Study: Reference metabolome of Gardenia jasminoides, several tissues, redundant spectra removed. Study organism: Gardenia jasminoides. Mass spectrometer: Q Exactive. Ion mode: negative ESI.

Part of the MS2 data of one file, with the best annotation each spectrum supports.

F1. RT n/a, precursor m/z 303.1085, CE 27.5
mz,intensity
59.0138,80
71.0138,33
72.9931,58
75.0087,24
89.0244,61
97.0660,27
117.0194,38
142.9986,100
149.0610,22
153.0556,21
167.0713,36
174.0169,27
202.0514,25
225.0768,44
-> Ion formula C13H19O8-; adduct and structure open. Confidence 0.98.
Annotated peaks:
m/z 225.0768 C11H13O5- loss of C2H6O3
m/z 174.0169 C6H6O6-•
m/z 167.0713 C9H11O3-
m/z 153.0556 C8H9O3-
m/z 149.0610 C9H9O2-
m/z 142.9986 C5H3O5-
m/z 117.0194 C4H5O4-
m/z 97.0660 C6H9O-
m/z 89.0244 C3H5O3-
m/z 75.0087 C2H3O3-
m/z 72.9931 C2HO3-
m/z 71.0138 C3H3O2-
m/z 59.0138 C2H3O2-

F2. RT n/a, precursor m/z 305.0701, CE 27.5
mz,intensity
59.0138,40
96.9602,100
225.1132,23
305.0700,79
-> Ion C12H17O7S-, likely [M-H]- of C12H18O7S; structure open. Confidence 1.00.
Candidates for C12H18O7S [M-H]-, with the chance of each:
Sulfo jasmonate, O=C(O)CC1CCC(=O)C1CC=CCCOS(=O)(=O)O 0.30
CC(C=CCC1C(=O)CCC1CC(=O)O)OS(=O)(=O)O 0.07
other 0.63
Annotated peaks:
m/z 305.0700 C12H17O7S- (precursor)
m/z 225.1132 C12H17O4- loss of SO3
m/z 96.9602 HO4S-
m/z 59.0138 C2H3O2-

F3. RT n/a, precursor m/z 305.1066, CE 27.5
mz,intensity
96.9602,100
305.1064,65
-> Ion C13H21O6S-, likely [M-H]- of C13H22O6S; structure open. Confidence 0.98.
Annotated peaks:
m/z 305.1064 C13H21O6S- (precursor)
m/z 96.9602 HO4S-

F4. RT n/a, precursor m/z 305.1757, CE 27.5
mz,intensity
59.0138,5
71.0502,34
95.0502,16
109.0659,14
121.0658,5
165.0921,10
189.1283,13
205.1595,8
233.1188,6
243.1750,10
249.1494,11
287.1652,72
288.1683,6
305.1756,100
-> Ion C18H25O4-, likely [M-H]- of C18H26O4; structure open. Confidence 0.99.
Candidates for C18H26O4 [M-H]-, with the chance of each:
CCC(O)C=CC1C(=O)C=CC1CC=CCCCCC(=O)O 0.09
CCC(=O)C=CC1=C(CCCCCCCC(=O)O)C(=O)CC1 (in silico) 0.05
other 0.86
Annotated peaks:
m/z 305.1756 C18H25O4- (precursor)
m/z 287.1652 C18H23O3- loss of H2O
m/z 249.1494 C15H21O3- loss of C3H4O
m/z 233.1188 C14H17O3- loss of C4H8O
m/z 205.1595 C14H21O-
m/z 189.1283 C13H17O-
m/z 165.0921 C10H13O2-
m/z 121.0658 C8H9O-
m/z 109.0659 C7H9O-
m/z 95.0502 C6H7O-
m/z 71.0502 C4H7O-
m/z 59.0138 C2H3O2-

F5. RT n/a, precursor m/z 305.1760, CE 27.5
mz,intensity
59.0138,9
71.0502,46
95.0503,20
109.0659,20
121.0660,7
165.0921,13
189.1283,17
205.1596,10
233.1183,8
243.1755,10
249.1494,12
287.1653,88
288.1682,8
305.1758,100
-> Ion C18H25O4-, likely [M-H]- of C18H26O4; structure open. Confidence 0.99.
Candidates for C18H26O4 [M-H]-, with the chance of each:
CCC(O)C=CC1C(=O)C=CC1CC=CCCCCC(=O)O 0.09
CCC(=O)C=CC1=C(CCCCCCCC(=O)O)C(=O)CC1 (in silico) 0.05
other 0.86
Annotated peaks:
m/z 305.1758 C18H25O4- (precursor)
m/z 287.1653 C18H23O3- loss of H2O
m/z 249.1494 C15H21O3- loss of C3H4O
m/z 243.1755 C17H23O- loss of CH2O3
m/z 233.1183 C14H17O3- loss of C4H8O
m/z 205.1596 C14H21O-
m/z 189.1283 C13H17O-
m/z 165.0921 C10H13O2-
m/z 121.0660 C8H9O-
m/z 109.0659 C7H9O-
m/z 95.0503 C6H7O-
m/z 71.0502 C4H7O-
m/z 59.0138 C2H3O2-

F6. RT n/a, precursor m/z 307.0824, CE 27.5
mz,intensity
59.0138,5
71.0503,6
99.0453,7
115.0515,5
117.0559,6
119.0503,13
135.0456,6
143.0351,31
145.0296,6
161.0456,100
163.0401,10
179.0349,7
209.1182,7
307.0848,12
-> Ion C15H15O7-, likely [M-H]- of C15H16O7; structure open. Confidence 0.98.
Candidates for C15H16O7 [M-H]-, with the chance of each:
O=C(O)CCCC(OC(=O)C=Cc1ccc(O)cc1)C(=O)O (in silico) 0.16
other 0.84
Annotated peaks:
m/z 307.0848 C15H15O7- (precursor)
m/z 179.0349 C9H7O4-
m/z 163.0401 C9H7O3-
m/z 161.0456 C6H9O5-
m/z 145.0296 C9H5O2-
m/z 143.0351 C6H7O4-
m/z 135.0456 C8H7O2-
m/z 119.0503 C8H7O-
m/z 117.0559 C5H9O3-
m/z 99.0453 C5H7O2-
m/z 71.0503 C4H7O-
m/z 59.0138 C2H3O2-

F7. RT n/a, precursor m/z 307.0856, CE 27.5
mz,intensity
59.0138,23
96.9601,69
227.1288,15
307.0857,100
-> Ion C12H19O7S-, likely [M-H]- of C12H20O7S; structure open. Confidence 0.98.
Candidates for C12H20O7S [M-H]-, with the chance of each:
11-sulfooxy-9,10-dihydrojasmonic acid, CC(CCCC1C(=O)CCC1CC(=O)O)OS(=O)(=O)O 0.16
12-sulfooxy-9,10-dihydrojasmonic acid, O=C(O)CC1CCC(=O)C1CCCCCOS(=O)(=O)O 0.06
other 0.78
Annotated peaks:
m/z 307.0857 C12H19O7S- (precursor)
m/z 227.1288 C12H19O4- loss of SO3
m/z 96.9601 HO4S-
m/z 59.0138 C2H3O2-

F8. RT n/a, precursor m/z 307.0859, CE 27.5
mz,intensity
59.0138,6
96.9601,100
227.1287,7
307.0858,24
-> Ion C12H19O7S-, likely [M-H]- of C12H20O7S; structure open. Confidence 0.99.
Annotated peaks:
m/z 307.0858 C12H19O7S- (precursor)
m/z 227.1287 C12H19O4- loss of SO3
m/z 96.9601 HO4S-
m/z 59.0138 C2H3O2-

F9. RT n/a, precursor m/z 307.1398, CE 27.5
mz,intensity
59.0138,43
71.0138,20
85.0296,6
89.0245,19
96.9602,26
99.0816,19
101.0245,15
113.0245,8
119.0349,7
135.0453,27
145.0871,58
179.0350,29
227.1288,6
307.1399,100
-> Ion C13H23O8-, likely [M-H]- of C13H24O8; structure open. Confidence 0.95.
Annotated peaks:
m/z 307.1399 C13H23O8- (precursor)
m/z 227.1288 C12H19O4- loss of CH4O4
m/z 145.0871 C7H13O3-
m/z 135.0453 C8H7O2-
m/z 119.0349 C4H7O4-
m/z 113.0245 C5H5O3-
m/z 101.0245 C4H5O3-
m/z 99.0816 C6H11O-
m/z 89.0245 C3H5O3-
m/z 85.0296 C4H5O2-
m/z 71.0138 C3H3O2-
m/z 59.0138 C2H3O2-

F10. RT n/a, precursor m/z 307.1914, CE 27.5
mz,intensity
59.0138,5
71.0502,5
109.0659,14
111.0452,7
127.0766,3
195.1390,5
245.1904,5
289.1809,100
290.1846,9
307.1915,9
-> Ion formula C18H27O4-; adduct and structure open. Confidence 1.00.
Annotated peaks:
m/z 307.1915 C18H27O4- (precursor)
m/z 289.1809 C18H25O3- loss of H2O
m/z 195.1390 C12H19O2-
m/z 111.0452 C6H7O2-
m/z 109.0659 C7H9O-
m/z 71.0502 C4H7O-
m/z 59.0138 C2H3O2-

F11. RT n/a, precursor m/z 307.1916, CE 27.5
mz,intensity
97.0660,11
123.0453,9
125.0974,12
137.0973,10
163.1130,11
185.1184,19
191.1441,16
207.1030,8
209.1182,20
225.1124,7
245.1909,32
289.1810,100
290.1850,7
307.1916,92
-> Ion formula C18H27O4-; adduct and structure open. Confidence 1.00.
Annotated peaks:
m/z 307.1916 C18H27O4- (precursor)
m/z 289.1810 C18H25O3- loss of H2O
m/z 245.1909 C17H25O- loss of CH2O3
m/z 209.1182 C12H17O3- loss of C6H10O
m/z 207.1030 C12H15O3-
m/z 191.1441 C13H19O-
m/z 185.1184 C10H17O3-
m/z 163.1130 C11H15O-
m/z 137.0973 C9H13O-
m/z 125.0974 C8H13O-
m/z 123.0453 C7H7O2-
m/z 97.0660 C6H9O-

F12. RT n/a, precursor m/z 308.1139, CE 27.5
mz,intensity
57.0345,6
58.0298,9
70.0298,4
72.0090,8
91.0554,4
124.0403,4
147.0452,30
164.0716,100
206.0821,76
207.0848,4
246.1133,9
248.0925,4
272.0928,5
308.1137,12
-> Ion C15H18NO6-, likely [M-H]- of C15H19NO6; structure open. Confidence 1.00.
Candidates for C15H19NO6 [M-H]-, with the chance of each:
CC(O)(CC(=O)O)CC(=O)NC(Cc1ccccc1)C(=O)O (in silico) 0.20
other 0.80
Annotated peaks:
m/z 308.1137 C15H18NO6- (precursor)
m/z 272.0928 C15H14NO4- loss of 2 H2O
m/z 246.1133 C14H16NO3- loss of CH2O3
m/z 206.0821 C11H12NO3-
m/z 164.0716 C9H10NO2-
m/z 147.0452 C9H7O2-
m/z 72.0090 C2H2NO2-
m/z 70.0298 C3H4NO-
m/z 58.0298 C2H4NO-
m/z 57.0345 C3H5O-

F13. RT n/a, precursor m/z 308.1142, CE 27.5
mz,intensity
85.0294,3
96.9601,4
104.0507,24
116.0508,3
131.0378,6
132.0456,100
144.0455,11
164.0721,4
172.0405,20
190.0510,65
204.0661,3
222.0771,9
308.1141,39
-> Ion C15H18NO6-, likely [M-H]- of C15H19NO6; structure open. Confidence 0.90.
Annotated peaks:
m/z 308.1141 C15H18NO6- (precursor)
m/z 222.0771 C11H12NO4- loss of C4H6O2
m/z 190.0510 C10H8NO3-
m/z 172.0405 C10H6NO2-
m/z 144.0455 C9H6NO-
m/z 132.0456 C8H6NO-
m/z 104.0507 C7H6N-

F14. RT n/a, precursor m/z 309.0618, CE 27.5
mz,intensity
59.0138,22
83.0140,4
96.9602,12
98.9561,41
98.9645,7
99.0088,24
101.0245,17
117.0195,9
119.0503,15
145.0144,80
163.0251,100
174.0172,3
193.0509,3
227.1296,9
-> Ion C14H13O8-, likely [M-H]- of C14H14O8; structure open. Confidence 0.96.
Candidates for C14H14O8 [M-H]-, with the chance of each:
O=C(C=Cc1ccc(O)cc1)OC(CC(O)C(=O)O)C(=O)O (in silico) 0.17
other 0.83
Annotated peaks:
m/z 163.0251 C5H7O6-
m/z 145.0144 C5H5O5-
m/z 119.0503 C8H7O-
m/z 117.0195 C4H5O4-
m/z 101.0245 C4H5O3-
m/z 99.0088 C4H3O3-
m/z 83.0140 C4H3O2-
m/z 59.0138 C2H3O2-

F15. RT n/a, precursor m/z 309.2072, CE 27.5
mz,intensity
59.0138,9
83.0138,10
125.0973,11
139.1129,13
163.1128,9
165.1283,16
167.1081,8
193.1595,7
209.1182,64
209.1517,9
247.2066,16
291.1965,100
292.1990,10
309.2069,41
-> Ion formula C18H29O4-; adduct and structure open. Class: Fatty Acyls. Confidence 1.00.
Annotated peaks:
m/z 309.2069 C18H29O4- (precursor)
m/z 291.1965 C18H27O3- loss of H2O
m/z 247.2066 C17H27O- loss of CH2O3
m/z 209.1182 C12H17O3-
m/z 193.1595 C13H21O-
m/z 167.1081 C10H15O2-
m/z 165.1283 C11H17O-
m/z 163.1128 C11H15O-
m/z 139.1129 C9H15O-
m/z 125.0973 C8H13O-
m/z 83.0138 C4H3O2-
m/z 59.0138 C2H3O2-

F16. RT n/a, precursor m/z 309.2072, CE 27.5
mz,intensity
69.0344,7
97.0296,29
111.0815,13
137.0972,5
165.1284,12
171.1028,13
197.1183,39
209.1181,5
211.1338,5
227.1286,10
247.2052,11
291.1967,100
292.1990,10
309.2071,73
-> Ion formula C18H29O4-; adduct and structure open. Confidence 1.00.
Annotated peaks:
m/z 309.2071 C18H29O4- (precursor)
m/z 291.1967 C18H27O3- loss of H2O
m/z 227.1286 C12H19O4- loss of C6H10
m/z 211.1338 C12H19O3- loss of C6H10O
m/z 209.1181 C12H17O3-
m/z 197.1183 C11H17O3-
m/z 171.1028 C9H15O3-
m/z 165.1284 C11H17O-
m/z 137.0972 C9H13O-
m/z 111.0815 C7H11O-
m/z 97.0296 C5H5O2-
m/z 69.0344 C4H5O-

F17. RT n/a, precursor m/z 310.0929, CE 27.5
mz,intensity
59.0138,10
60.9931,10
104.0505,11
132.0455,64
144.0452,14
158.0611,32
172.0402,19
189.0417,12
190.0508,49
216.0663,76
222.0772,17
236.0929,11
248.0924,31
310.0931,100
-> Ion C14H16NO7-, likely [M-H]- of C14H17NO7; structure open. Confidence 0.98.
Candidates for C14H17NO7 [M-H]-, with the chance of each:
COC(=O)C1=CN(C(CO)C(=O)O)C(=O)C2C(CO)=CCC12 (in silico) 0.19
other 0.81
Annotated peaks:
m/z 310.0931 C14H16NO7- (precursor)
m/z 248.0924 C13H14NO4- loss of CH2O3
m/z 236.0929 C12H14NO4- loss of C2H2O3
m/z 222.0772 C11H12NO4- loss of C3H4O3
m/z 216.0663 C12H10NO3- loss of C2H6O4
m/z 190.0508 C10H8NO3-
m/z 189.0417 C7H9O6-
m/z 172.0402 C10H6NO2-
m/z 158.0611 C10H8NO-
m/z 144.0452 C9H6NO-
m/z 132.0455 C8H6NO-
m/z 104.0505 C7H6N-
m/z 60.9931 CHO3-
m/z 59.0138 C2H3O2-

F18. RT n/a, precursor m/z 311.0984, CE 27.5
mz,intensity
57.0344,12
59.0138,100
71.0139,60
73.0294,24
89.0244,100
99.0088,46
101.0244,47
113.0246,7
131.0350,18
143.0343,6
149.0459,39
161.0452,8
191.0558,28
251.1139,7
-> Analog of Melibiose (OCC1OC(OCC2OC(O)C(O)C(O)C2O)C(O)C(O)C1O); mass difference -30.0106, -CH2O. Ion C11H19O10-, neutral C11H20O10. The formula is firmer than the structure.
Annotated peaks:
m/z 191.0558 C7H11O6-
m/z 161.0452 C6H9O5-
m/z 149.0459 C5H9O5-
m/z 131.0350 C5H7O4-
m/z 113.0246 C5H5O3-
m/z 101.0244 C4H5O3-
m/z 89.0244 C3H5O3-
m/z 73.0294 C3H5O2-
m/z 71.0139 C3H3O2-
m/z 59.0138 C2H3O2-
m/z 57.0344 C3H5O-

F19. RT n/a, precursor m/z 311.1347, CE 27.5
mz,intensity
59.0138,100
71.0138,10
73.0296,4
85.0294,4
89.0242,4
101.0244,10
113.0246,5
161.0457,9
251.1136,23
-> Ion formula C12H23O9-; adduct and structure open. Confidence 1.00.
Annotated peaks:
m/z 251.1136 C10H19O7- loss of C2H4O2
m/z 161.0457 C6H9O5-
m/z 113.0246 C5H5O3-
m/z 101.0244 C4H5O3-
m/z 85.0294 C4H5O2-
m/z 71.0138 C3H3O2-
m/z 59.0138 C2H3O2-

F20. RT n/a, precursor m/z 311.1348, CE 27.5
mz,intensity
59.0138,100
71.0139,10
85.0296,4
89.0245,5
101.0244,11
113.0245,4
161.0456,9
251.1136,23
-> Ion formula C12H23O9-; adduct and structure open. Confidence 1.00.
Annotated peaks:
m/z 251.1136 C10H19O7- loss of C2H4O2
m/z 161.0456 C6H9O5-
m/z 101.0244 C4H5O3-
m/z 89.0245 C3H5O3-
m/z 71.0139 C3H3O2-
m/z 59.0138 C2H3O2-

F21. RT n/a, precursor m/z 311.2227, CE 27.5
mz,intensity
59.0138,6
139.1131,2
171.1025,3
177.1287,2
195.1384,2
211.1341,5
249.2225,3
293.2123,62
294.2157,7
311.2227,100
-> Ion formula C18H31O4-; adduct and structure open. Confidence 1.00.
Annotated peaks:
m/z 311.2227 C18H31O4- (precursor)
m/z 293.2123 C18H29O3- loss of H2O
m/z 249.2225 C17H29O- loss of CH2O3
m/z 211.1341 C12H19O3-
m/z 177.1287 C12H17O-
m/z 171.1025 C9H15O3-
m/z 59.0138 C2H3O2-

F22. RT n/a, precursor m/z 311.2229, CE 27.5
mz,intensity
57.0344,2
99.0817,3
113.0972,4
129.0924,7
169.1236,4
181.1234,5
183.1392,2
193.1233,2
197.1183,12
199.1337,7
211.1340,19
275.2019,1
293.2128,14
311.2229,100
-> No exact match. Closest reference: FA 18:2;O ([M-H]- 295.2279), shifted by +15.9949 (+O). That gives C18H32O4 ([M-H]-). Treat the relationship as a lead only.
Annotated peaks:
m/z 311.2229 C18H31O4- (precursor)
m/z 293.2128 C18H29O3- loss of H2O
m/z 275.2019 C18H27O2- loss of 2 H2O
m/z 211.1340 C12H19O3-
m/z 199.1337 C11H19O3-
m/z 197.1183 C11H17O3-
m/z 193.1233 C12H17O2-
m/z 183.1392 C11H19O2-
m/z 181.1234 C11H17O2-
m/z 169.1236 C10H17O2-
m/z 129.0924 C7H13O2-
m/z 113.0972 C7H13O-

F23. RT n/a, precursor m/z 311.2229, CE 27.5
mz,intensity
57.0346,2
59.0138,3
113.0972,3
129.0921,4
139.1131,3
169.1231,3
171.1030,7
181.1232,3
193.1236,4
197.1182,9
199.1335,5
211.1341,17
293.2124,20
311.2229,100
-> Ion formula C18H31O4-; adduct and structure open. Confidence 1.00.
Annotated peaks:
m/z 311.2229 C18H31O4- (precursor)
m/z 293.2124 C18H29O3- loss of H2O
m/z 211.1341 C12H19O3-
m/z 199.1335 C11H19O3-
m/z 197.1182 C11H17O3-
m/z 193.1236 C12H17O2-
m/z 181.1232 C11H17O2-
m/z 171.1030 C9H15O3-
m/z 169.1231 C10H17O2-
m/z 139.1131 C9H15O-
m/z 129.0921 C7H13O2-
m/z 113.0972 C7H13O-
m/z 59.0138 C2H3O2-
m/z 57.0346 C3H5O-

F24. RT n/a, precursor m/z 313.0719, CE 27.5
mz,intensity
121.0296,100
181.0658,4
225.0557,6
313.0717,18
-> Ion C17H13O6-, likely [M-H]- of C17H14O6; structure open. Confidence 0.98.
Annotated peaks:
m/z 313.0717 C17H13O6- (precursor)
m/z 225.0557 C14H9O3- loss of C3H4O3
m/z 181.0658 C13H9O-
m/z 121.0296 C7H5O2-

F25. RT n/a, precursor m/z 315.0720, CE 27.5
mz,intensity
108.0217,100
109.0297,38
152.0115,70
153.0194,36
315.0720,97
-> Ion C13H15O9-, likely [M-H]- of C13H16O9; structure open. Confidence 1.00.
Candidates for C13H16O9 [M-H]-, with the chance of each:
gentisic acid 5-O-beta-glucoside, O=C(O)c1cc(OC2OC(CO)C(O)C(O)C2O)ccc1O 0.15
Protocatechuic acid 4-O-beta-glucoside, O=C(O)c1ccc(OC2OC(CO)C(O)C(O)C2O)c(O)c1 0.04
2,3-dihydroxybenzoic acid 3-O-glucoside, O=C(O)c1cccc(OC2OC(CO)C(O)C(O)C2O)c1O 0.03
2,5-dihydroxybenzoic acid 2-O-glucoside, O=C(O)c1cc(O)ccc1OC1OC(CO)C(O)C(O)C1O 0.03
other 0.75
Annotated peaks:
m/z 315.0720 C13H15O9- (precursor)
m/z 153.0194 C7H5O4-
m/z 152.0115 C7H4O4-•
m/z 109.0297 C6H5O2-
m/z 108.0217 C6H4O2-•

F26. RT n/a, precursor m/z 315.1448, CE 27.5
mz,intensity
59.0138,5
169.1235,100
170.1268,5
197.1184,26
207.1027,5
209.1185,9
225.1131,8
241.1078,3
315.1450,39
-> Ion C15H23O7-, likely [M-H]- of C15H24O7; structure open. Confidence 0.97.
Annotated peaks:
m/z 315.1450 C15H23O7- (precursor)
m/z 225.1131 C12H17O4- loss of C3H6O3
m/z 209.1185 C12H17O3-
m/z 207.1027 C12H15O3-
m/z 197.1184 C11H17O3-
m/z 169.1235 C10H17O2-
m/z 59.0138 C2H3O2-

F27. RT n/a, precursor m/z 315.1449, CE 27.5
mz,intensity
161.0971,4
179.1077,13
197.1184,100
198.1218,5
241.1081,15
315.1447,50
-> Ion formula C15H23O7-; adduct and structure open. Confidence 1.00.
Annotated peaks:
m/z 315.1447 C15H23O7- (precursor)
m/z 241.1081 C12H17O5- loss of C3H6O2
m/z 197.1184 C11H17O3-
m/z 179.1077 C11H15O2-

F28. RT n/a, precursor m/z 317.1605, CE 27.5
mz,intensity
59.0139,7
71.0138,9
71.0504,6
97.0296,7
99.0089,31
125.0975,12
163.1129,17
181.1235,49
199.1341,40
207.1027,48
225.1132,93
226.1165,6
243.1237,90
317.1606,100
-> Ion formula C15H25O7-; adduct and structure open. Confidence 1.00.
Annotated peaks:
m/z 317.1606 C15H25O7- (precursor)
m/z 243.1237 C12H19O5- loss of C3H6O2
m/z 225.1132 C12H17O4- loss of C3H8O3
m/z 207.1027 C12H15O3-
m/z 199.1341 C11H19O3-
m/z 181.1235 C11H17O2-
m/z 163.1129 C11H15O-
m/z 125.0975 C8H13O-
m/z 99.0089 C4H3O3-
m/z 97.0296 C5H5O2-
m/z 71.0504 C4H7O-
m/z 71.0138 C3H3O2-
m/z 59.0139 C2H3O2-

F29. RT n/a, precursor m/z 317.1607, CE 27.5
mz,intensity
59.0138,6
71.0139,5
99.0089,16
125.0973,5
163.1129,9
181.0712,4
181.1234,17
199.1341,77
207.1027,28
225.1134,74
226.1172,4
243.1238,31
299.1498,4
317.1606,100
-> Ion formula C15H25O7-; adduct and structure open. Confidence 1.00.
Annotated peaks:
m/z 317.1606 C15H25O7- (precursor)
m/z 299.1498 C15H23O6- loss of H2O
m/z 243.1238 C12H19O5- loss of C3H6O2
m/z 225.1134 C12H17O4- loss of C3H8O3
m/z 207.1027 C12H15O3-
m/z 199.1341 C11H19O3-
m/z 181.1234 C11H17O2-
m/z 163.1129 C11H15O-
m/z 125.0973 C8H13O-
m/z 99.0089 C4H3O3-
m/z 71.0139 C3H3O2-
m/z 59.0138 C2H3O2-

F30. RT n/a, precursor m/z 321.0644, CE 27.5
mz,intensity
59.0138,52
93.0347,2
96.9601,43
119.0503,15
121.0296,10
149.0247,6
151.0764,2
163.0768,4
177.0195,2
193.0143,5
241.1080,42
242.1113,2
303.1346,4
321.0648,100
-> Ion C12H17O8S-, likely [M-H]- of C12H18O8S; structure open. Confidence 0.95.
Annotated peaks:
m/z 321.0648 C12H17O8S- (precursor)
m/z 241.1080 C12H17O5- loss of SO3
m/z 193.0143 C9H5O5-
m/z 177.0195 C9H5O4-
m/z 163.0768 C10H11O2-
m/z 151.0764 C9H11O2-
m/z 149.0247 C8H5O3-
m/z 121.0296 C7H5O2-
m/z 119.0503 C8H7O-
m/z 96.9601 HO4S-
m/z 93.0347 C6H5O-
m/z 59.0138 C2H3O2-

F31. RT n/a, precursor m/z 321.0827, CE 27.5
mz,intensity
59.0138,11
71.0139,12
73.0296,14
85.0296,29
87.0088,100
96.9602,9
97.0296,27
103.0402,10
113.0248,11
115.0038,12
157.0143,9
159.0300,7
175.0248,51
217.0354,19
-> Ion C12H17O10-, likely [M-H]- of C12H18O10; structure open. Confidence 0.99.
Candidates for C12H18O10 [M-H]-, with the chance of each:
Lepidimoic acid, CC1OC(O)C(OC2OC(C(=O)O)=CC(O)C2O)C(O)C1O 0.18
CC(O)C(O)C(O)C(C=O)OC1OC(C(=O)O)=CC(O)C1O 0.06
CC(O)C1OC(O)C(OC2OC(C(=O)O)=CC(O)C2O)C1O 0.06
O=C1OC(C(O)CO)C(O)=C1OC1OC(CO)C(O)CC1O 0.03
other 0.67
Annotated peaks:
m/z 217.0354 C8H9O7-
m/z 175.0248 C6H7O6-
m/z 159.0300 C6H7O5-
m/z 157.0143 C6H5O5-
m/z 115.0038 C4H3O4-
m/z 113.0248 C5H5O3-
m/z 103.0402 C4H7O3-
m/z 97.0296 C5H5O2-
m/z 87.0088 C3H3O3-
m/z 85.0296 C4H5O2-
m/z 73.0296 C3H5O2-
m/z 71.0139 C3H3O2-
m/z 59.0138 C2H3O2-

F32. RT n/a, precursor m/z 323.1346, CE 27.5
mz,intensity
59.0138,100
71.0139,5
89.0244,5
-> Ion formula C13H23O9-; adduct and structure open. Confidence 1.00.
Annotated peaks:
m/z 89.0244 C3H5O3-
m/z 71.0139 C3H3O2-
m/z 59.0138 C2H3O2-

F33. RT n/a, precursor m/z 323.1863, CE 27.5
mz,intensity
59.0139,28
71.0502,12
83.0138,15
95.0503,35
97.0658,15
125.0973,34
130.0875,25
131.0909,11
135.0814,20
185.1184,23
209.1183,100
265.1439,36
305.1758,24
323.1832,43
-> Ion C18H27O5-, likely [M-H]- of C18H28O5; structure open. Confidence 0.97.
Annotated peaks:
m/z 305.1758 C18H25O4- loss of H2O
m/z 209.1183 C12H17O3-
m/z 185.1184 C10H17O3-
m/z 135.0814 C9H11O-
m/z 125.0973 C8H13O-
m/z 97.0658 C6H9O-
m/z 95.0503 C6H7O-
m/z 83.0138 C4H3O2-
m/z 71.0502 C4H7O-
m/z 59.0139 C2H3O2-
